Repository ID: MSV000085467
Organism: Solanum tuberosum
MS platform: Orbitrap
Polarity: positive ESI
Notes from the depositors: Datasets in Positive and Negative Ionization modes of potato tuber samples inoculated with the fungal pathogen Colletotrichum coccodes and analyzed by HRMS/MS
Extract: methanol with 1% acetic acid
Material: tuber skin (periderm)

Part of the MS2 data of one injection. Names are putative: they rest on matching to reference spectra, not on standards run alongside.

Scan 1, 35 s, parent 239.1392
{"peak_list": [[151.039, 100, "C8H7O3+ loss of C4H12N2"], [222.113, 26, "C12H16NO3+ loss of NH3"], [239.139, 19, "C12H19N2O3+ precursor"], [72.082, 11, "C4H10N+ loss of C8H9NO3"], [89.108, 5, "C4H13N2+ loss of C8H6O3"]]}
Best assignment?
Likely formula C12H18N2O3 ([M+H]+, ion C12H19N2O3+).
Candidates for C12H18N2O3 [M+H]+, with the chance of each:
COc1cc(C(=O)NCCCCN)ccc1O (in silico) 0.21
not listed 0.79

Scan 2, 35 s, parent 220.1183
{"peak_list": [[90.056, 100, "C3H8NO2+ loss of C6H10O3"], [220.118, 41, "C9H18NO5+ precursor"], [202.108, 30, "C9H16NO4+ loss of H2O"], [184.097, 22, "C9H14NO3+ loss of 2 H2O"], [116.035, 15, "C4H6NO3+ from *C(=O)NCCC(=O)O"], [124.076, 13, "C7H10NO+ loss of C2H8O4"], [72.045, 11, "C3H6NO+ loss of C6H12O4"], [98.024, 11, "C4H4NO2+ loss of C5H14O3"], [103.076, 9, "C5H11O2+ from *C(O)C(C)(C)CO"], [85.066, 8, "C5H9O+ loss of C4H9NO4"], [142.087, 7, "C7H12NO2+ loss of C2H6O3"], [95.050, 6, "C6H7O+ loss of C3H11NO4"], [69.071, 5, "C5H9+ loss of C4H9NO5"], [57.071, 4, "C4H9+ loss of C5H9NO5"]]}
Identity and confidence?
Level 2: pantothenic acid | C9H17NO5 | [M+H]+ | CC(C)(CO)C(O)C(=O)NCCC(=O)O

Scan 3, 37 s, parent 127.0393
{"peak_list": [[109.029, 100, "C6H5O2+ loss of H2O"], [127.039, 51, "C6H7O3+ precursor"], [81.034, 45, "C5H5O+ loss of CH2O2"], [69.034, 10, "C4H5O+ loss of C2H2O2"], [53.039, 7, "C4H5+ loss of C2H2O3"], [84.960, 7], [71.050, 6, "C4H7O+ loss of C2O2"]]}
Best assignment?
The ion is C6H7O3+.

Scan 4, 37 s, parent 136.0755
{"peak_list": [[91.055, 100, "C7H7+ loss of CH3NO"], [136.075, 66, "C8H10NO+ precursor"], [119.049, 52, "C8H7O+ loss of NH3"], [118.065, 7, "C8H8N+ loss of H2O"], [53.940, 4]]}
What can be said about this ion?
The ion is C8H10NO+. May be an in-source fragment.

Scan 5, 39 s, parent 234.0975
{"peak_list": [[72.082, 100, "C4H10N+ loss of C5H6O6"], [188.092, 59, "C8H14NO4+ loss of CH2O2"], [142.086, 18, "C7H12NO2+ loss of C2H4O4"], [89.024, 14, "C3H5O3+ loss of C6H11NO3"], [118.087, 13, "C5H12NO2+ loss of C4H4O4"], [71.014, 11, "C3H3O2+ loss of C6H13NO4"], [116.035, 6, "C4H6NO3+ loss of C5H10O3"]]}
Annotation?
Likely formula C9H15NO6 ([M+H]+, ion C9H16NO6+).
Candidates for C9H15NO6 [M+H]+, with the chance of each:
CC(C)C(NC(=O)CC(O)C(=O)O)C(=O)O 0.45
CC(C)C(NC(=O)C(O)CC(=O)O)C(=O)O 0.26
not listed 0.29

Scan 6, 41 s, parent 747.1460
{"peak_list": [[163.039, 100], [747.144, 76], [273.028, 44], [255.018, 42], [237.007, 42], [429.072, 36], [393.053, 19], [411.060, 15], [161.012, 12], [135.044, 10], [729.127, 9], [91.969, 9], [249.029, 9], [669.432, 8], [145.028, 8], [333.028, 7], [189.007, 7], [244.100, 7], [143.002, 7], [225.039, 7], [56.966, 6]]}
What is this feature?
No confident match or formula.

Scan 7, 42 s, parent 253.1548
{"peak_list": [[236.128, 100, "C13H18NO3+ loss of NH3"], [137.060, 51, "C8H9O2+ loss of C5H12N2O"], [253.155, 15, "C13H21N2O3+ precursor"], [179.071, 8, "C10H11O3+ loss of C3H10N2"], [100.076, 7, "C5H10NO+ loss of C8H11NO2"]]}
Identity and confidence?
Likely formula C13H20N2O3 ([M+H]+, ion C13H21N2O3+).
Candidates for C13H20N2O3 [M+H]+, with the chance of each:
COc1cc(CCC(=O)NCCCN)ccc1O (in silico) 0.22
not listed 0.78

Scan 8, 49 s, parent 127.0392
{"peak_list": [[109.029, 100, "C6H5O2+ loss of H2O"], [127.039, 60, "C6H7O3+ precursor"], [81.034, 45, "C5H5O+ loss of CH2O2"], [84.960, 9], [69.034, 8, "C4H5O+ loss of C2H2O2"], [53.040, 7, "C4H5+ loss of C2H2O3"], [99.045, 5, "C5H7O2+ loss of CO"], [71.050, 4, "C4H7O+ loss of C2O2"]]}
What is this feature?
The ion is C6H7O3+.

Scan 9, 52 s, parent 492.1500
{"peak_list": [[124.039, 100, "C6H6NO2+"], [207.065, 79, "C11H11O4+"], [175.039, 37, "C10H7O3+"], [147.044, 12, "C9H7O2+"], [119.049, 11, "C8H7O+"], [97.029, 9, "C5H5O2+"], [225.075, 6]]}
Best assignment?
The ion is C23H26NO11+. Class: Cinnamic acids and derivatives.

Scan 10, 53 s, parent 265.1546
{"peak_list": [[177.055, 100, "C10H9O3+ feruloyl acylium"], [145.028, 32, "C9H5O2+ loss of C5H16N2O"], [265.155, 15, "C14H21N2O3+ precursor"], [248.128, 5, "C14H18NO3+ loss of NH3"], [72.081, 5, "C4H10N+ from *CCCCN"], [89.108, 4, "C4H13N2+ from *NCCCCN"]]}
Identity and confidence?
Level 2: Feruloylputrescine | C14H20N2O3 | [M+H]+ | COc1cc(C=CC(=O)NCCCCN)ccc1O

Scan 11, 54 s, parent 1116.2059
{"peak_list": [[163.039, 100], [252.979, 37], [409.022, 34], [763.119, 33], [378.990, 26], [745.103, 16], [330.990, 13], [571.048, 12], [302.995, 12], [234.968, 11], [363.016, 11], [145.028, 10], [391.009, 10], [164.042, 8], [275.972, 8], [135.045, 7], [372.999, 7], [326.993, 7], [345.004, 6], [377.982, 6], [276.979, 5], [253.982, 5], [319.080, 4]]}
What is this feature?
Not annotated.

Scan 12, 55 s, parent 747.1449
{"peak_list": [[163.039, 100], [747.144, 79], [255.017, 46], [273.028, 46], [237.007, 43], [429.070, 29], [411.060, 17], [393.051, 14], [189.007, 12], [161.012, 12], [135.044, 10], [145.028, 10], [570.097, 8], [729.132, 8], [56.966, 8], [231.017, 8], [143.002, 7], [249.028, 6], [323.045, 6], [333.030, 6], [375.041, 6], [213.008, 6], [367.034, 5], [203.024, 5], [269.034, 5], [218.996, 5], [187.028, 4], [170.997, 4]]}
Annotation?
Unassigned.

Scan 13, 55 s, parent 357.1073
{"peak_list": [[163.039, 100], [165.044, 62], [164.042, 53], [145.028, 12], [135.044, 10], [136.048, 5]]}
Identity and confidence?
Not annotated.

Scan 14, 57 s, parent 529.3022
{"peak_list": [[529.302, 100, "C28H41N4O6+ precursor"], [222.112, 98, "C12H16NO3+"], [220.097, 41, "C12H14NO3+"], [163.039, 37, "C9H7O3+"], [293.186, 31, "C16H25N2O3+"], [129.139, 22, "C7H17N2+"], [291.170, 22], [112.113, 22, "C7H14N+"], [165.055, 21, "C9H9O3+"], [123.044, 19, "C7H7O2+"], [84.081, 11, "C5H10N+"], [263.176, 8, "C15H23N2O2+"], [192.103, 7, "C11H14NO2+"], [271.050, 6], [483.016, 6], [407.788, 6], [155.117, 5, "C8H15N2O+"], [441.188, 5], [402.071, 5], [58.066, 5, "C3H8N+"], [189.230, 5], [513.477, 4], [289.693, 4], [76.004, 4, "CH2NO3+"]]}
Annotation?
Likely formula C28H40N4O6 ([M+H]+, ion C28H41N4O6+).

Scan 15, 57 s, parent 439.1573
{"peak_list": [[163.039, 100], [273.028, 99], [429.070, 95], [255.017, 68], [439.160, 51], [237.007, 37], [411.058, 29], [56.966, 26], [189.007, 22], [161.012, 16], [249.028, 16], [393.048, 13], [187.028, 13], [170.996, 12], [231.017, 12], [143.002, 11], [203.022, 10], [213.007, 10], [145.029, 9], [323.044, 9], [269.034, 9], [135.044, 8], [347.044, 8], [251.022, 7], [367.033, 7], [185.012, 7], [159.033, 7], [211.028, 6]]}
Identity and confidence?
No confident match or formula.

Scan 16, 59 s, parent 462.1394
{"peak_list": [[124.039, 100, "C6H6NO2+"], [177.055, 83, "C10H9O3+"], [145.028, 28, "C9H5O2+"], [339.108, 24, "C16H19O8+ loss of C6H5NO2"], [97.029, 13, "C5H5O2+"], [133.065, 6, "C9H9O+"], [69.034, 5, "C4H5O+"]]}
What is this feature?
Likely formula C22H23NO10 ([M+H]+, ion C22H24NO10+). Class: Cinnamic acids and derivatives.
Candidates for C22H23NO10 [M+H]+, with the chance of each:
COc1cc(C=CC(=O)OCC2OC(OC(=O)c3cccnc3)C(O)C(O)C2O)ccc1O (in silico) 0.10
COc1cc(C=CC(=O)OCC2OC([n+]3cccc(C(=O)[O-])c3)C(O)C(O)C2O)ccc1O (in silico) 0.06
not listed 0.84

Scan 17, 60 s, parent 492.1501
{"peak_list": [[124.039, 100, "C6H6NO2+"], [207.065, 69, "C11H11O4+"], [175.039, 32, "C10H7O3+"], [369.118, 21, "C17H21O9+ loss of C6H5NO2"], [97.029, 12, "C5H5O2+"], [147.044, 11, "C9H7O2+"], [119.050, 9, "C8H7O+"], [144.081, 6, "C10H10N+"]]}
What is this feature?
The ion is C23H26NO11+.

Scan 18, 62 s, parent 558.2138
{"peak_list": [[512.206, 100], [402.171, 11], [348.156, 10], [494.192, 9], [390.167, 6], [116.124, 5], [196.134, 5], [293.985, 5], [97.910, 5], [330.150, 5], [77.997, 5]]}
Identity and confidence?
No confident match or formula.

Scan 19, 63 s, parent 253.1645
{"peak_list": [[69.071, 100, "C5H9+ loss of C6H16O6"], [75.045, 88, "C3H7O2+ loss of C8H18O4"], [93.055, 75, "C3H9O3+ loss of C8H16O3"], [57.034, 51, "C3H5O+ loss of C8H20O5"], [161.117, 41, "C8H17O3+ loss of C3H8O3"], [253.165, 36, "C11H25O6+ precursor"], [87.081, 20, "C5H11O+ loss of C6H14O5"], [87.045, 14, "C4H7O2+ loss of C7H18O4"], [71.086, 10, "C5H11+ loss of C6H14O6"]]}
Identity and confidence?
Likely formula C11H24O6 ([M+H]+, ion C11H25O6+).
Candidates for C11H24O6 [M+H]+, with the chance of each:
CC(C)(COCC(O)CO)COCC(O)CO 0.18
3-[5-(2,3-dihydroxypropoxy)pentoxy]propane-1,2-diol, OCC(O)COCCCCCOCC(O)CO 0.13
3-[2-(2,3-dihydroxypropoxymethyl)butoxy]propane-1,2-diol, CCC(COCC(O)CO)COCC(O)CO 0.07
not listed 0.62

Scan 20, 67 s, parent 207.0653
{"peak_list": [[175.039, 100, "C10H7O3+ loss of CH4O"], [119.050, 91, "C8H7O+ loss of C3H4O3"], [147.045, 68, "C9H7O2+ loss of C2H4O2"], [91.055, 50, "C7H7+ loss of C4H4O4"], [207.065, 42, "C11H11O4+ precursor"], [95.086, 19], [123.081, 11, "C8H11O+ loss of C3O3"], [149.097, 9], [157.040, 8], [179.070, 7, "C10H11O3+ loss of CO"], [67.055, 7, "C5H7+ loss of C6H4O4"], [119.086, 7, "C9H11+ loss of C2O4"], [132.021, 7], [164.047, 6], [192.043, 5], [56.040, 4]]}
What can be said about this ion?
The ion is C11H11O4+.
